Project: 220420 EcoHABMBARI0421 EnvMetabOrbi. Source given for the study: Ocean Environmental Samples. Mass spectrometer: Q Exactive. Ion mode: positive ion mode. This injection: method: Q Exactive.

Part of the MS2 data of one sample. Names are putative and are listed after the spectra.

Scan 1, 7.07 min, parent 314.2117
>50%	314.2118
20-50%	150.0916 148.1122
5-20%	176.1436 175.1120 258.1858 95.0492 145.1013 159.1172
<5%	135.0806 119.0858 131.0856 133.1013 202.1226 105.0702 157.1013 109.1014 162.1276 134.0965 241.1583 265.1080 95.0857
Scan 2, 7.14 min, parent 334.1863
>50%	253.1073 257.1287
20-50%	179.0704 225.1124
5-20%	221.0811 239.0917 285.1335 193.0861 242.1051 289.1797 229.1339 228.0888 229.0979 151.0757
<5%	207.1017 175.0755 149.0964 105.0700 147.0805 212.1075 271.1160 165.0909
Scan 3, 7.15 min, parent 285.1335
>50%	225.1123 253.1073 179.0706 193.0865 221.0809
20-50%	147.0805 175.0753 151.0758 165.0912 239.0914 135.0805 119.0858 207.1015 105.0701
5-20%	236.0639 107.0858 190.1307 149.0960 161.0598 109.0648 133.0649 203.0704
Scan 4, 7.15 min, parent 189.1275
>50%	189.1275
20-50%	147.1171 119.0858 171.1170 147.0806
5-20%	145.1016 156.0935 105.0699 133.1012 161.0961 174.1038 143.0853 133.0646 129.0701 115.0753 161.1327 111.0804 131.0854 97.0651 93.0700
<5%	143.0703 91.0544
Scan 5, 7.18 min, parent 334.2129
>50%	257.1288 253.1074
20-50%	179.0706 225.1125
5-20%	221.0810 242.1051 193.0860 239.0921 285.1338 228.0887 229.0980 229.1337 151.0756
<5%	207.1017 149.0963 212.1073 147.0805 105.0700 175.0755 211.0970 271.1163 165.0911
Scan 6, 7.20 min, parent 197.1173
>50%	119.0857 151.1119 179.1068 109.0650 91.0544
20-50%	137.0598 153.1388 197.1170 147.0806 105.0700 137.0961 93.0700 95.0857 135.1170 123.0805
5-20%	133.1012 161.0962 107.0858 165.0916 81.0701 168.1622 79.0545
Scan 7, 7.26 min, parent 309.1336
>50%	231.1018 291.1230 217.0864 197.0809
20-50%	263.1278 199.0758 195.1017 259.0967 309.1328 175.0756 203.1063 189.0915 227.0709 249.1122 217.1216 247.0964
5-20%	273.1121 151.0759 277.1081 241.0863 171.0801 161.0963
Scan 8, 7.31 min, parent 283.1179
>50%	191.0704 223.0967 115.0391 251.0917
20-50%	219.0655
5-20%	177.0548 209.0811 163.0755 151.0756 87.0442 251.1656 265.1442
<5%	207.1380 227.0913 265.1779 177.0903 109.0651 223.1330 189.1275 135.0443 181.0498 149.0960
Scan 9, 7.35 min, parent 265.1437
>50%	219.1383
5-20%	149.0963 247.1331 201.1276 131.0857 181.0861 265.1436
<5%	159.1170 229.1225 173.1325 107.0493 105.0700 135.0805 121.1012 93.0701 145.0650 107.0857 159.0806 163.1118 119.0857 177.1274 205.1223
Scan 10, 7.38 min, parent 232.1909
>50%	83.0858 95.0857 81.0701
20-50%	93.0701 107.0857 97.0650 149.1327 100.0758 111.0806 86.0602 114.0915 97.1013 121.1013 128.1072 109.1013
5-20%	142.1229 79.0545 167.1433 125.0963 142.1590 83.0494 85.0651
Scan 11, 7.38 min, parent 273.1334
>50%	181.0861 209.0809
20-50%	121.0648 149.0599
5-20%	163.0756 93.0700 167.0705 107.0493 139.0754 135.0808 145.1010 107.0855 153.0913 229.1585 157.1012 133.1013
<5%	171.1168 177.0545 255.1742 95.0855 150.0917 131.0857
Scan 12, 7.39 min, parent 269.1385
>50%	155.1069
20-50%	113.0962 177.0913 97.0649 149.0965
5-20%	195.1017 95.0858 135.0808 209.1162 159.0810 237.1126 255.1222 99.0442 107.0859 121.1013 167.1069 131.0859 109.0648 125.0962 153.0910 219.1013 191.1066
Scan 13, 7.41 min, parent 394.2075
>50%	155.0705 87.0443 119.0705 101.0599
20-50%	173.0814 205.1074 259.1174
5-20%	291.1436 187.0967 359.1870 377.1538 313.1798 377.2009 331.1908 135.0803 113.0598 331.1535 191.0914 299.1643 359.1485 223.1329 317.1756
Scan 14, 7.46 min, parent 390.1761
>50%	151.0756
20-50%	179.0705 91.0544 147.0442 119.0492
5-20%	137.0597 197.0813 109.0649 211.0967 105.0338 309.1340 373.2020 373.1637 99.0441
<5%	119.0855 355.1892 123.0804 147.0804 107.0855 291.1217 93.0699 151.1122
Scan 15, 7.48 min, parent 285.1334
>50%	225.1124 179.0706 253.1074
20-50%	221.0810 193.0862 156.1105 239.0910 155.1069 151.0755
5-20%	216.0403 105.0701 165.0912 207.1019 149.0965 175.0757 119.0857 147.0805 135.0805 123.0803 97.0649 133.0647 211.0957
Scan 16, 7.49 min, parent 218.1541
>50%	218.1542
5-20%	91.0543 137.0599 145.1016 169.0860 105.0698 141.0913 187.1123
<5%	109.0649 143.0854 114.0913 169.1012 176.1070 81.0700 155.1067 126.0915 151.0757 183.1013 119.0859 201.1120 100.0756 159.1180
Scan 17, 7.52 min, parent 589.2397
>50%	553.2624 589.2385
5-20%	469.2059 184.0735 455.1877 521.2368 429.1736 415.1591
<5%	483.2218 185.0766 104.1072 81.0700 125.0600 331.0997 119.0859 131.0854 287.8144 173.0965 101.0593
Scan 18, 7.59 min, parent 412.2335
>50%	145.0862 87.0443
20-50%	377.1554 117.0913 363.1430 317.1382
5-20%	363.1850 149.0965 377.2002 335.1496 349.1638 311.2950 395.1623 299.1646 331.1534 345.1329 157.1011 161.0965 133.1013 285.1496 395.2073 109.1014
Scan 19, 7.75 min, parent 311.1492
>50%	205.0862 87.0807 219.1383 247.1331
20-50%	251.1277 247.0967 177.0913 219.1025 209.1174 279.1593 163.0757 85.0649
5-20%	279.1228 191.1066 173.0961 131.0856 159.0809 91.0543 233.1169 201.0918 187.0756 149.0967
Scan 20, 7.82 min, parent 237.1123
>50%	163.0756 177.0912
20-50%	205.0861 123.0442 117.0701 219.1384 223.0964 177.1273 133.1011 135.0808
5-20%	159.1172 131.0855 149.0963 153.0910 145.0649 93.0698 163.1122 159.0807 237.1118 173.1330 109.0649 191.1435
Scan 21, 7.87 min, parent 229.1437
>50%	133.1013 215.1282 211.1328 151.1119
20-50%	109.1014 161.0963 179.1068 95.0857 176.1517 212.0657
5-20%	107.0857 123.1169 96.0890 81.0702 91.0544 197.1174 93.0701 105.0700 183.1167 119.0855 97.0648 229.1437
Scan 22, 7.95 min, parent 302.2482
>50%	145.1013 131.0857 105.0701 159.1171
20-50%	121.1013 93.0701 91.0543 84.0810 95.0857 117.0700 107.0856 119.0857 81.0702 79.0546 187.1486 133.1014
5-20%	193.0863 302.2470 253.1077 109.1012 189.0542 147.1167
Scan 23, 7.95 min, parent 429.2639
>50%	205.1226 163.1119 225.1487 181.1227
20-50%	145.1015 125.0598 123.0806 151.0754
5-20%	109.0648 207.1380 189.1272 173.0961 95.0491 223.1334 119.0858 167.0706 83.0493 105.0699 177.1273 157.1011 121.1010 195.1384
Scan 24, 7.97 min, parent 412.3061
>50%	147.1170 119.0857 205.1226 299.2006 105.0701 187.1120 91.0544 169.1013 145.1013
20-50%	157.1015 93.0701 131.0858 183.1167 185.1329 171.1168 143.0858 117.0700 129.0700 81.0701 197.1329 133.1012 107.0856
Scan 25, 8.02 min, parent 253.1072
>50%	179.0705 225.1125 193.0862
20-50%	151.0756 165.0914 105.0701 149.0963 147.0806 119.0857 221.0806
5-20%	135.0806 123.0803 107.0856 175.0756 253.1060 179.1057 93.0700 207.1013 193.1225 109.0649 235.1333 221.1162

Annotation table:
1 (314.2117): Best ion formula, uncertain: C20H28NO2+.
Peak formulas, by exact mass: m/z 314.2118 C20H28NO2+ (precursor); m/z 258.1858 C17H24NO+; m/z 241.1583 C17H21O+; m/z 202.1226 C13H16NO+; m/z 176.1436 C12H18N+; m/z 175.1120 C12H15O+; m/z 162.1276 C11H16N+; m/z 159.1172 C12H15+; m/z 157.1013 C12H13+; m/z 150.0916 C9H12NO+; m/z 148.1122 C10H14N+; m/z 145.1013 C11H13+; m/z 135.0806 C9H11O+; m/z 134.0965 C9H12N+; m/z 133.1013 C10H13+; m/z 131.0856 C10H11+; m/z 119.0858 C9H11+; m/z 109.1014 C8H13+; m/z 105.0702 C8H9+; m/z 95.0857 C7H11+; m/z 95.0492 C6H7O+
2 (334.1863): C15H28NO7+; most likely C15H24O7 as [M+NH4]+. No structure assigned.
Peak formulas, by exact mass: m/z 285.1335 C14H21O6+; m/z 253.1073 C13H17O5+; m/z 239.0917 C12H15O5+; m/z 225.1124 C12H17O4+; m/z 221.0811 C12H13O4+; m/z 207.1017 C12H15O3+; m/z 179.0704 C10H11O3+; m/z 151.0757 C9H11O2+
3 (285.1335): C14H21O6+; most likely C14H20O6 as [M+H]+. No structure assigned.
Peak formulas, by exact mass: m/z 253.1073 C13H17O5+; m/z 239.0914 C12H15O5+; m/z 225.1123 C12H17O4+; m/z 221.0809 C12H13O4+; m/z 207.1015 C12H15O3+; m/z 203.0704 C12H11O3+; m/z 193.0865 C11H13O3+; m/z 179.0706 C10H11O3+; m/z 175.0753 C11H11O2+; m/z 165.0912 C10H13O2+; m/z 151.0758 C9H11O2+; m/z 149.0960 C10H13O+; m/z 147.0805 C10H11O+; m/z 135.0805 C9H11O+; m/z 133.0649 C9H9O+; m/z 119.0858 C9H11+; m/z 109.0648 C7H9O+; m/z 107.0858 C8H11+; m/z 105.0701 C8H9+
4 (189.1275): The ion is C13H17O+.
Peak formulas, by exact mass: m/z 189.1275 C13H17O+ (precursor); m/z 174.1038 C12H14O+•; m/z 171.1170 C13H15+; m/z 161.1327 C12H17+; m/z 161.0961 C11H13O+; m/z 156.0935 C12H12+•; m/z 147.1171 C11H15+; m/z 147.0806 C10H11O+; m/z 145.1016 C11H13+; m/z 143.0853 C11H11+; m/z 133.1012 C10H13+; m/z 133.0646 C9H9O+; m/z 131.0854 C10H11+; m/z 129.0701 C10H9+; m/z 119.0858 C9H11+; m/z 111.0804 C7H11O+; m/z 105.0699 C8H9+; m/z 97.0651 C6H9O+; m/z 93.0700 C7H9+; m/z 91.0544 C7H7+
5 (334.2129): No confident match or formula.
6 (197.1173): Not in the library, but it fragments like Methyl jasmonate (CCC=CCC1C(=O)CCC1CC(=O)OC) offset by -28.0313 = -C2H4. So [M+H]+ of C11H16O3. Treat the relationship as a lead only.
Peak formulas, by exact mass: m/z 197.1170 C11H17O3+ (precursor); m/z 179.1068 C11H15O2+; m/z 165.0916 C10H13O2+; m/z 161.0962 C11H13O+; m/z 151.1119 C10H15O+; m/z 147.0806 C10H11O+; m/z 137.0961 C9H13O+; m/z 137.0598 C8H9O2+; m/z 133.1012 C10H13+; m/z 123.0805 C8H11O+; m/z 119.0857 C9H11+; m/z 109.0650 C7H9O+; m/z 107.0858 C8H11+; m/z 105.0700 C8H9+; m/z 95.0857 C7H11+; m/z 93.0700 C7H9+; m/z 91.0544 C7H7+; m/z 81.0701 C6H9+; m/z 79.0545 C6H7+
7 (309.1336): The ion is C16H21O6+. Likely class: Prenol lipids.
Peak formulas, by exact mass: m/z 309.1328 C16H21O6+ (precursor); m/z 291.1230 C16H19O5+; m/z 277.1081 C15H17O5+; m/z 273.1121 C16H17O4+; m/z 263.1278 C15H19O4+; m/z 259.0967 C15H15O4+; m/z 249.1122 C14H17O4+; m/z 247.0964 C14H15O4+; m/z 241.0863 C15H13O3+; m/z 231.1018 C14H15O3+; m/z 227.0709 C14H11O3+; m/z 217.0864 C13H13O3+; m/z 203.1063 C13H15O2+; m/z 199.0758 C13H11O2+; m/z 197.0809 C10H13O4+; m/z 195.1017 C11H15O3+; m/z 189.0915 C12H13O2+; m/z 175.0756 C11H11O2+; m/z 171.0801 C12H11O+; m/z 161.0963 C11H13O+; m/z 151.0759 C9H11O2+
8 (283.1179): C14H19O6+; most likely C14H18O6 as [M+H]+. No structure assigned.
Peak formulas, by exact mass: m/z 251.0917 C13H15O5+; m/z 227.0913 C11H15O5+; m/z 223.0967 C12H15O4+; m/z 219.0655 C12H11O4+; m/z 209.0811 C11H13O4+; m/z 191.0704 C11H11O3+; m/z 177.0548 C10H9O3+; m/z 163.0755 C10H11O2+; m/z 151.0756 C9H11O2+; m/z 115.0391 C5H7O3+; m/z 87.0442 C4H7O2+
9 (265.1437): C15H21O4+; most likely C15H20O4 as [M+H]+. No structure assigned.
Chance of each structure for C15H20O4 [M+H]+: CC(C(=O)O)=C1CCC2(C)CCC(=O)C(C)C2C1=O: 32%; C=C1C(=O)OCC1CC=C(C)CC1CC(C)C(=O)O1: 13%; none of these: 55%
Peak formulas, by exact mass: m/z 265.1436 C15H21O4+ (precursor); m/z 247.1331 C15H19O3+; m/z 229.1225 C15H17O2+; m/z 219.1383 C14H19O2+; m/z 201.1276 C14H17O+; m/z 181.0861 C10H13O3+; m/z 173.1325 C13H17+; m/z 159.1170 C12H15+; m/z 149.0963 C10H13O+; m/z 131.0857 C10H11+
10 (232.1909): The ion is C12H26NO3+.
Peak formulas, by exact mass: m/z 167.1433 C11H19O+; m/z 149.1327 C11H17+; m/z 142.1590 C9H20N+; m/z 142.1229 C8H16NO+; m/z 128.1072 C7H14NO+; m/z 125.0963 C8H13O+; m/z 121.1013 C9H13+; m/z 114.0915 C6H12NO+; m/z 111.0806 C7H11O+; m/z 109.1013 C8H13+; m/z 107.0857 C8H11+; m/z 100.0758 C5H10NO+; m/z 97.1013 C7H13+; m/z 97.0650 C6H9O+; m/z 95.0857 C7H11+; m/z 93.0701 C7H9+; m/z 86.0602 C4H8NO+; m/z 85.0651 C5H9O+; m/z 83.0858 C6H11+; m/z 83.0494 C5H7O+; m/z 81.0701 C6H9+; m/z 79.0545 C6H7+
11 (273.1334): C13H21O6+; most likely C13H20O6 as [M+H]+. No structure assigned.
Chance of each structure for C13H20O6 [M+H]+: trimethyl (E)-hept-3-ene-1,1,7-tricarboxylate, COC(=O)CCCC=CCC(C(=O)OC)C(=O)OC: 12%; C=C(C(=O)OC)C(CCCCC(=O)OC)C(=O)OC (in silico): 5%; none of these: 83%
Peak formulas, by exact mass: m/z 209.0809 C11H13O4+; m/z 181.0861 C10H13O3+; m/z 177.0545 C10H9O3+; m/z 167.0705 C9H11O3+; m/z 163.0756 C10H11O2+; m/z 157.1012 C12H13+; m/z 153.0913 C9H13O2+; m/z 149.0599 C9H9O2+; m/z 145.1010 C11H13+; m/z 139.0754 C8H11O2+; m/z 135.0808 C9H11O+; m/z 133.1013 C10H13+; m/z 131.0857 C10H11+; m/z 121.0648 C8H9O+; m/z 107.0855 C8H11+; m/z 107.0493 C7H7O+; m/z 95.0855 C7H11+; m/z 93.0700 C7H9+
12 (269.1385): The ion is C14H21O5+.
Peak formulas, by exact mass: m/z 255.1222 C13H19O5+; m/z 237.1126 C13H17O4+; m/z 219.1013 C13H15O3+; m/z 195.1017 C11H15O3+; m/z 191.1066 C12H15O2+; m/z 177.0913 C11H13O2+; m/z 167.1069 C10H15O2+; m/z 159.0810 C11H11O+; m/z 155.1069 C9H15O2+; m/z 153.0910 C9H13O2+; m/z 149.0965 C10H13O+; m/z 135.0808 C9H11O+; m/z 131.0859 C10H11+; m/z 125.0962 C8H13O+; m/z 121.1013 C9H13+; m/z 113.0962 C7H13O+; m/z 109.0648 C7H9O+; m/z 107.0859 C8H11+; m/z 99.0442 C5H7O2+; m/z 97.0649 C6H9O+; m/z 95.0858 C7H11+
13 (394.2075): C17H32NO9+; most likely C17H28O9 as [M+NH4]+. No structure assigned. Likely class: Carboxylic acids and derivatives.
Peak formulas, by exact mass: m/z 291.1436 C13H23O7+; m/z 259.1174 C12H19O6+; m/z 205.1074 C9H17O5+; m/z 191.0914 C8H15O5+; m/z 187.0967 C9H15O4+; m/z 173.0814 C8H13O4+; m/z 155.0705 C8H11O3+; m/z 135.0803 C9H11O+; m/z 119.0705 C5H11O3+; m/z 113.0598 C6H9O2+; m/z 101.0599 C5H9O2+; m/z 87.0443 C4H7O2+
14 (390.1761): C17H28NO9+; most likely C17H24O9 as [M+NH4]+. No structure assigned.
Peak formulas, by exact mass: m/z 309.1340 C16H21O6+; m/z 211.0967 C11H15O4+; m/z 197.0813 C10H13O4+; m/z 179.0705 C10H11O3+; m/z 151.0756 C9H11O2+; m/z 147.0804 C10H11O+; m/z 147.0442 C9H7O2+; m/z 137.0597 C8H9O2+; m/z 123.0804 C8H11O+; m/z 119.0855 C9H11+; m/z 119.0492 C8H7O+; m/z 109.0649 C7H9O+; m/z 107.0855 C8H11+; m/z 105.0338 C7H5O+; m/z 99.0441 C5H7O2+; m/z 91.0544 C7H7+
15 (285.1334): C14H21O6+; most likely C14H20O6 as [M+H]+. No structure assigned.
Peak formulas, by exact mass: m/z 253.1074 C13H17O5+; m/z 239.0910 C12H15O5+; m/z 225.1124 C12H17O4+; m/z 221.0810 C12H13O4+; m/z 207.1019 C12H15O3+; m/z 193.0862 C11H13O3+; m/z 179.0706 C10H11O3+; m/z 175.0757 C11H11O2+; m/z 165.0912 C10H13O2+; m/z 155.1069 C9H15O2+; m/z 151.0755 C9H11O2+; m/z 149.0965 C10H13O+; m/z 147.0805 C10H11O+; m/z 135.0805 C9H11O+; m/z 133.0647 C9H9O+; m/z 123.0803 C8H11O+; m/z 119.0857 C9H11+; m/z 105.0701 C8H9+; m/z 97.0649 C6H9O+
16 (218.1541): The ion is C14H20NO+.
Peak formulas, by exact mass: m/z 218.1542 C14H20NO+ (precursor); m/z 187.1123 C13H15O+; m/z 176.1070 C11H14NO+; m/z 169.1012 C13H13+; m/z 159.1180 C12H15+; m/z 145.1016 C11H13+; m/z 143.0854 C11H11+; m/z 126.0915 C7H12NO+; m/z 119.0859 C9H11+; m/z 114.0913 C6H12NO+; m/z 109.0649 C7H9O+; m/z 105.0698 C8H9+; m/z 100.0756 C5H10NO+; m/z 91.0543 C7H7+; m/z 81.0700 C6H9+
17 (589.2397): No annotation.
18 (412.2335): C21H34NO7+; most likely C21H30O7 as [M+NH4]+. No structure assigned.
Peak formulas, by exact mass: m/z 395.2073 C21H31O7+; m/z 335.1496 C18H23O6+; m/z 317.1382 C18H21O5+; m/z 299.1646 C19H23O3+; m/z 285.1496 C18H21O3+; m/z 161.0965 C11H13O+; m/z 157.1011 C12H13+; m/z 149.0965 C10H13O+; m/z 145.0862 C7H13O3+; m/z 133.1013 C10H13+; m/z 117.0913 C6H13O2+; m/z 109.1014 C8H13+; m/z 87.0443 C4H7O2+
19 (311.1492): C16H23O6+; most likely C16H22O6 as [M+H]+. No structure assigned.
Chance of each structure for C16H22O6 [M+H]+: COC(=O)CCc1oc(CCCC(C)=O)c(C)c1C(=O)OC: 14%; trimethyl 6,7-dimethylidenecyclooctane-1,1,4-tricarboxylate, C=C1CC(C(=O)OC)CCC(C(=O)OC)(C(=O)OC)CC1=C: 3%; none of these: 83%
Peak formulas, by exact mass: m/z 279.1228 C15H19O5+; m/z 251.1277 C14H19O4+; m/z 247.1331 C15H19O3+; m/z 247.0967 C14H15O4+; m/z 233.1169 C14H17O3+; m/z 219.1383 C14H19O2+; m/z 219.1025 C13H15O3+; m/z 209.1174 C12H17O3+; m/z 205.0862 C12H13O3+; m/z 201.0918 C13H13O2+; m/z 191.1066 C12H15O2+; m/z 177.0913 C11H13O2+; m/z 173.0961 C12H13O+; m/z 163.0757 C10H11O2+; m/z 159.0809 C11H11O+; m/z 149.0967 C10H13O+; m/z 131.0856 C10H11+; m/z 91.0543 C7H7+; m/z 87.0807 C5H11O+; m/z 85.0649 C5H9O+
20 (237.1123): The ion is C13H17O4+.
Peak formulas, by exact mass: m/z 237.1118 C13H17O4+ (precursor); m/z 223.0964 C12H15O4+; m/z 205.0861 C12H13O3+; m/z 177.0912 C11H13O2+; m/z 163.1122 C11H15O+; m/z 163.0756 C10H11O2+; m/z 159.1172 C12H15+; m/z 159.0807 C11H11O+; m/z 153.0910 C9H13O2+; m/z 149.0963 C10H13O+; m/z 145.0649 C10H9O+; m/z 135.0808 C9H11O+; m/z 133.1011 C10H13+; m/z 131.0855 C10H11+; m/z 123.0442 C7H7O2+; m/z 117.0701 C9H9+; m/z 109.0649 C7H9O+; m/z 93.0698 C7H9+
21 (229.1437): C12H21O4+; most likely C12H20O4 as [M+H]+. No structure assigned.
Peak formulas, by exact mass: m/z 229.1437 C12H21O4+ (precursor); m/z 215.1282 C11H19O4+; m/z 211.1328 C12H19O3+; m/z 197.1174 C11H17O3+; m/z 179.1068 C11H15O2+; m/z 161.0963 C11H13O+; m/z 151.1119 C10H15O+; m/z 133.1013 C10H13+; m/z 123.1169 C9H15+; m/z 119.0855 C9H11+; m/z 109.1014 C8H13+; m/z 107.0857 C8H11+; m/z 105.0700 C8H9+; m/z 97.0648 C6H9O+; m/z 95.0857 C7H11+; m/z 93.0701 C7H9+; m/z 91.0544 C7H7+; m/z 81.0702 C6H9+
22 (302.2482): The ion is C20H32NO+.
Peak formulas, by exact mass: m/z 302.2470 C20H32NO+ (precursor); m/z 187.1486 C14H19+; m/z 159.1171 C12H15+; m/z 147.1167 C11H15+; m/z 145.1013 C11H13+; m/z 133.1014 C10H13+; m/z 131.0857 C10H11+; m/z 121.1013 C9H13+; m/z 119.0857 C9H11+; m/z 117.0700 C9H9+; m/z 109.1012 C8H13+; m/z 107.0856 C8H11+; m/z 105.0701 C8H9+; m/z 95.0857 C7H11+; m/z 93.0701 C7H9+; m/z 91.0543 C7H7+; m/z 84.0810 C5H10N+; m/z 81.0702 C6H9+; m/z 79.0546 C6H7+
23 (429.2639): Best ion formula, uncertain: C26H37O5+.
Peak formulas, by exact mass: m/z 225.1487 C13H21O3+; m/z 223.1334 C13H19O3+; m/z 207.1380 C13H19O2+; m/z 205.1226 C13H17O2+; m/z 195.1384 C12H19O2+; m/z 189.1272 C13H17O+; m/z 181.1227 C11H17O2+; m/z 177.1273 C12H17O+; m/z 173.0961 C12H13O+; m/z 167.0706 C9H11O3+; m/z 163.1119 C11H15O+; m/z 157.1011 C12H13+; m/z 151.0754 C9H11O2+; m/z 145.1015 C11H13+; m/z 125.0598 C7H9O2+; m/z 123.0806 C8H11O+; m/z 121.1010 C9H13+; m/z 119.0858 C9H11+; m/z 109.0648 C7H9O+; m/z 105.0699 C8H9+; m/z 95.0491 C6H7O+; m/z 83.0493 C5H7O+
24 (412.3061): The ion is C23H42NO5+.
Peak formulas, by exact mass: m/z 299.2006 C20H27O2+; m/z 205.1226 C13H17O2+; m/z 197.1329 C15H17+; m/z 187.1120 C13H15O+; m/z 185.1329 C14H17+; m/z 183.1167 C14H15+; m/z 171.1168 C13H15+; m/z 169.1013 C13H13+; m/z 157.1015 C12H13+; m/z 147.1170 C11H15+; m/z 145.1013 C11H13+; m/z 143.0858 C11H11+; m/z 133.1012 C10H13+; m/z 131.0858 C10H11+; m/z 129.0700 C10H9+; m/z 119.0857 C9H11+; m/z 117.0700 C9H9+; m/z 107.0856 C8H11+; m/z 105.0701 C8H9+; m/z 93.0701 C7H9+; m/z 91.0544 C7H7+; m/z 81.0701 C6H9+
25 (253.1072): The ion is C13H17O5+.
Peak formulas, by exact mass: m/z 253.1060 C13H17O5+ (precursor); m/z 225.1125 C12H17O4+; m/z 221.0806 C12H13O4+; m/z 207.1013 C12H15O3+; m/z 193.0862 C11H13O3+; m/z 179.0705 C10H11O3+; m/z 175.0756 C11H11O2+; m/z 165.0914 C10H13O2+; m/z 151.0756 C9H11O2+; m/z 149.0963 C10H13O+; m/z 147.0806 C10H11O+; m/z 135.0806 C9H11O+; m/z 123.0803 C8H11O+; m/z 119.0857 C9H11+; m/z 109.0649 C7H9O+; m/z 107.0856 C8H11+; m/z 105.0701 C8H9+; m/z 93.0700 C7H9+
